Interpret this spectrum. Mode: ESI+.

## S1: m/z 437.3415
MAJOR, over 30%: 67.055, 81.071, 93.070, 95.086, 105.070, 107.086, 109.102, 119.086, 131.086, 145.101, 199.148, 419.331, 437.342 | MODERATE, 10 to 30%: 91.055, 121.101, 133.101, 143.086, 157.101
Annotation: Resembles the [M+H-H2O]+ spectrum of enoxolone (CC1(C(=O)O)CCC2(C)CCC3(C)C(=CC(=O)C4C5(C)CCC(O)C(C)(C)C5CCC43C)C2C1, m/z 453.3363); the precursor differs by -O. That gives C30H45O2+. Treat the relationship as a lead only. CE 27.5.
Fragment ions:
  67.055 = C5H7+
  81.071 = C6H9+
  91.055 = C7H7+
  93.070 = C7H9+
  95.086 = C7H11+
  105.070 = C8H9+
  107.086 = C8H11+
  109.102 = C8H13+
  119.086 = C9H11+
  121.101 = C9H13+
  131.086 = C10H11+
  133.101 = C10H13+
  143.086 = C11H11+
  145.101 = C11H13+
  157.101 = C12H13+
  199.148 = C15H19+
  419.331 = C30H43O+ (loss of H2O)
  437.342 = precursor

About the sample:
Source given for the study: Hydrangea macrophylla
MS platform: Q Exactive
Project: Reference metabolome of Hydrangea macrophylla, several tissues, redundant spectra removed
